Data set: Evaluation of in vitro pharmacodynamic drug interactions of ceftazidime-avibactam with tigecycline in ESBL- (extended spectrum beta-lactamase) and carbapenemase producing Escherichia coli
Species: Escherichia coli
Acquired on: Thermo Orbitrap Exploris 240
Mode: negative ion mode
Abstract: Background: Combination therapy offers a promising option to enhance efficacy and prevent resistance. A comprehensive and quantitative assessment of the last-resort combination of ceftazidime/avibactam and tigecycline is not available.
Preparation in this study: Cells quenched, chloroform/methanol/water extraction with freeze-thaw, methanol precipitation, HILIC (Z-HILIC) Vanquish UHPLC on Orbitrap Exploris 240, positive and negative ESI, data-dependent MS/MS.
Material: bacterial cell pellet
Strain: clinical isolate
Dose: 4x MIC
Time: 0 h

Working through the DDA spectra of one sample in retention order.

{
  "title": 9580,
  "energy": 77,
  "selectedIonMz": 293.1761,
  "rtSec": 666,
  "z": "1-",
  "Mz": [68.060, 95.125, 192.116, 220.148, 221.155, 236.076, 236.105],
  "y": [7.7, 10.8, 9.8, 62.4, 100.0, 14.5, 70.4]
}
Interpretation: Precursor ion composition C17H25O4-; no structure assigned.
Peak formulas, by exact mass: m/z 236.105 C13H16O4-•; m/z 221.155 C14H21O2-; m/z 220.148 C14H20O2-•

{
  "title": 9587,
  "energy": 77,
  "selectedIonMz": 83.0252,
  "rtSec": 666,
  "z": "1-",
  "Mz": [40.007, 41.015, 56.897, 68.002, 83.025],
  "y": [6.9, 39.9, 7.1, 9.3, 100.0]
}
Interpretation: Ion C3H3N2O-, likely [M-H]- of C3H4N2O; structure open. Estimated probability 0.98.
Ranked candidates for C3H4N2O [M-H]-: N-cyanoacetamide, CC(=O)NC#N, p=43%; other, p=57%
Peak formulas, by exact mass: m/z 83.025 precursor; m/z 68.002 C2N2O-•

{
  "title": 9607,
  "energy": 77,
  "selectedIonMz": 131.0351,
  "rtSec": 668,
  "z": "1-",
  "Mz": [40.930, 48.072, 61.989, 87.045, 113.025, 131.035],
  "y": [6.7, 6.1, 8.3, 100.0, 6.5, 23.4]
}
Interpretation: Ion formula C5H7O4-; adduct and structure open. Likely class: Fatty Acyls. Estimated probability 1.00.
Peak formulas, by exact mass: m/z 131.035 precursor; m/z 113.025 C5H5O3-; m/z 87.045 C4H7O2-

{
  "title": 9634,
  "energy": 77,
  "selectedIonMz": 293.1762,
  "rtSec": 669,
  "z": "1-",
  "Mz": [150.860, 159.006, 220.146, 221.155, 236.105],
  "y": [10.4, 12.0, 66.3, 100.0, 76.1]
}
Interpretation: Ion C17H25O4-, likely [M-H]- of C17H26O4; structure open. Estimated probability 0.97.
Ranked candidates for C17H26O4 [M-H]-: CC(C)(C)C1=CC(O)(CCC(=O)O)C=C(C(C)(C)C)C1=O, p=36%; CCOC(=O)C1=CC(O)(C(C)(C)C)C(=O)C(C(C)(C)C)=C1, p=4%; (3,5-ditert-butyl-4-hydroxyphenyl) 3-hydroxypropanoate, CC(C)(C)c1cc(OC(=O)CCO)cc(C(C)(C)C)c1O, p=4%; other, p=56%
Peak formulas, by exact mass: m/z 236.105 C13H16O4-•; m/z 221.155 C14H21O2-; m/z 220.146 C14H20O2-•

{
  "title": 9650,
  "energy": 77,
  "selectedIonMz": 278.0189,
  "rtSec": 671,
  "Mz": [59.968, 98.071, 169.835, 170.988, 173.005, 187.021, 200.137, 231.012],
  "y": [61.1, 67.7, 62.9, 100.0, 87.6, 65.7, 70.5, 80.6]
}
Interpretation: Unknown.

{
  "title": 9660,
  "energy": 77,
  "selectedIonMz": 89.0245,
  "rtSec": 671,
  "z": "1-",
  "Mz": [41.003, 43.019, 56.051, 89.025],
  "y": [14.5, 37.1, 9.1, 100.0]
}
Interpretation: Ion formula C3H5O3-; adduct and structure open. Estimated probability 1.00.
Peak formulas, by exact mass: m/z 89.025 precursor; m/z 43.019 C2H3O-; m/z 41.003 C2HO-

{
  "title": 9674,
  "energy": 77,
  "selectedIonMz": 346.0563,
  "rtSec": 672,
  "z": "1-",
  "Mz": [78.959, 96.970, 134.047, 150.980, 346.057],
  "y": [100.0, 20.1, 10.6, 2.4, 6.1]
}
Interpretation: Level 2: adenosine 5'-monophosphate | C10H14N5O7P | [M-H]- | Nc1ncnc2c1ncn2C1OC(COP(=O)(O)O)C(O)C1O Ambiguous: 3'-AMP (Nc1ncnc2c1ncn2C1OC(CO)C(OP(=O)(O)O)C1O) fits too. Compound class: Purine nucleotides.
Peak formulas, by exact mass: m/z 346.057 precursor; m/z 150.980 C3H4O5P-; m/z 134.047 C5H4N5-; m/z 96.970 H2O4P-; m/z 78.959 O3P-

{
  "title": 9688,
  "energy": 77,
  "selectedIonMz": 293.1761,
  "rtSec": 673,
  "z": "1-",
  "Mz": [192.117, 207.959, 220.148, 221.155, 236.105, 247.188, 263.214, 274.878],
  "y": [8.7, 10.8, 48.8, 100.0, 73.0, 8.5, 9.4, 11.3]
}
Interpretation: No confident match or formula.

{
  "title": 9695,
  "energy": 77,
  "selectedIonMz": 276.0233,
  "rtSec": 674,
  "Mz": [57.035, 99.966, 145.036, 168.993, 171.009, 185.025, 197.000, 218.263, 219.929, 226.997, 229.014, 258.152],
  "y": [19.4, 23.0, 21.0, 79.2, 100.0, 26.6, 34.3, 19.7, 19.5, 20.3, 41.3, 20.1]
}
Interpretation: Not annotated.

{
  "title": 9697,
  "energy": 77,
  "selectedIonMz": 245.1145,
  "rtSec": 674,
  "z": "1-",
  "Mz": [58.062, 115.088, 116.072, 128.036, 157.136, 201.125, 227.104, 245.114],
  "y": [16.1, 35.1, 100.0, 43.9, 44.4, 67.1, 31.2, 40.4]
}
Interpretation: Neutral formula C10H18N2O5 ([M-H]-); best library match Val-Glu, SMILES N(C(=O)C(N)C(C)C)C(CCC(=O)O)C(=O)O. (Organic acids and derivatives > Carboxylic acids and derivatives).
Peak formulas, by exact mass: m/z 245.114 precursor; m/z 227.104 C10H15N2O4-; m/z 201.125 C9H17N2O3-; m/z 157.136 C8H17N2O-; m/z 128.036 C5H6NO3-; m/z 116.072 C5H10NO2-; m/z 115.088 C5H11N2O- from *NC(=O)C(N)C(C)C

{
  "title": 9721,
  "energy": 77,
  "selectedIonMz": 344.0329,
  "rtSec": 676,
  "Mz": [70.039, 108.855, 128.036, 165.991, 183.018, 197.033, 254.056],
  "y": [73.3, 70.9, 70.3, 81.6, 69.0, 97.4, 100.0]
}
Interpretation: No annotation.

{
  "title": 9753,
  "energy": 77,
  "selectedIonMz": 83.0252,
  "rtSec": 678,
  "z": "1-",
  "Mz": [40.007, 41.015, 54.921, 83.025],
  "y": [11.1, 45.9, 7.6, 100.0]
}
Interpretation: Ion formula C3H3N2O-; adduct and structure open. Estimated probability 1.00.
Ranked candidates for C3H4N2O [M-H]-: 1,3-Dihydroimidazol-2-one, O=c1[nH]cc[nH]1, p=28%; Cyanoacetamide, N#CCC(N)=O, p=6%; 4H-1,3-oxazol-5-imine, N=C1CN=CO1, p=5%; other, p=61%

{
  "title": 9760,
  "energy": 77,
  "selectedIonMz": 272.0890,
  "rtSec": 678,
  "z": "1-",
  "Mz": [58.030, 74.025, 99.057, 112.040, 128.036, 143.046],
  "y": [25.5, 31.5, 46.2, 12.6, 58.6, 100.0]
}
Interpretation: Ion formula C10H14N3O6-; adduct and structure open. Likely class: Carboxylic acids and derivatives. Estimated probability 0.99.
Peak formulas, by exact mass: m/z 143.046 C5H7N2O3-; m/z 128.036 C5H6NO3-; m/z 112.040 C5H6NO2-; m/z 99.057 C4H7N2O-; m/z 74.025 C2H4NO2-; m/z 58.030 C2H4NO-

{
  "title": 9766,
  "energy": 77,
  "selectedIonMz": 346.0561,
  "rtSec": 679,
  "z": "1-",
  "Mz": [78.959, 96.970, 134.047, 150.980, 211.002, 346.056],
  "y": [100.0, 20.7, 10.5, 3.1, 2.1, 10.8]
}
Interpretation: Neutral formula C10H14N5O7P ([M-H]-); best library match adenosine 5'-monophosphate, SMILES Nc1ncnc2c1ncn2C1OC(COP(=O)(O)O)C(O)C1O. Could also be 3'-AMP (Nc1ncnc2c1ncn2C1OC(CO)C(OP(=O)(O)O)C1O). Belongs to Nucleosides, nucleotides, and analogues / Purine nucleotides.
Peak formulas, by exact mass: m/z 346.056 precursor; m/z 211.002 C5H8O7P-; m/z 150.980 C3H4O5P-; m/z 134.047 C5H4N5-; m/z 96.970 H2O4P-; m/z 78.959 O3P-

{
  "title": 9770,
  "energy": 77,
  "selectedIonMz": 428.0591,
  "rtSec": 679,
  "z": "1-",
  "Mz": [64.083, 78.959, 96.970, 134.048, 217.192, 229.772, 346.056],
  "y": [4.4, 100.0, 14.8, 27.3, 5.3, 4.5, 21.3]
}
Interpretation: Unassigned.

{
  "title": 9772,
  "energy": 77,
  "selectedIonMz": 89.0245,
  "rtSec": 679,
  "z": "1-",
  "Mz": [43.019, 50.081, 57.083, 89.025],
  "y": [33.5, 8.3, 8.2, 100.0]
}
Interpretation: Ion formula C3H5O3-; adduct and structure open. Estimated probability 1.00.
Peak formulas, by exact mass: m/z 89.025 precursor; m/z 43.019 C2H3O-

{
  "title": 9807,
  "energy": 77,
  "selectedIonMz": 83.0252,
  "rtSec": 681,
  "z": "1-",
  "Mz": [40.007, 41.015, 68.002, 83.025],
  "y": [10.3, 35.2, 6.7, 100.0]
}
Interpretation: Ion C3H3N2O-, likely [M-H]- of C3H4N2O; structure open. Estimated probability 0.99.
Ranked candidates for C3H4N2O [M-H]-: N-cyanoacetamide, CC(=O)NC#N, p=43%; other, p=57%
Peak formulas, by exact mass: m/z 83.025 precursor; m/z 68.002 C2N2O-•

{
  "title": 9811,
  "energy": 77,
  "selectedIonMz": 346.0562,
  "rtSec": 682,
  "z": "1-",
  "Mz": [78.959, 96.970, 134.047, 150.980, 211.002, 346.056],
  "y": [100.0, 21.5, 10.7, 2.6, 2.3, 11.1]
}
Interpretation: [M-H]- of adenosine 5'-monophosphate (C10H14N5O7P); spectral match. Nc1ncnc2c1ncn2C1OC(COP(=O)(O)O)C(O)C1O The spectrum does not separate it from 3'-AMP (Nc1ncnc2c1ncn2C1OC(CO)C(OP(=O)(O)O)C1O). Belongs to Purine nucleotides. Co-elutes with 9770, which gives this ion as a fragment: possibly formed in the source.
Peak formulas, by exact mass: m/z 346.056 precursor; m/z 150.980 C3H4O5P-; m/z 134.047 C5H4N5-; m/z 96.970 H2O4P-; m/z 78.959 O3P-
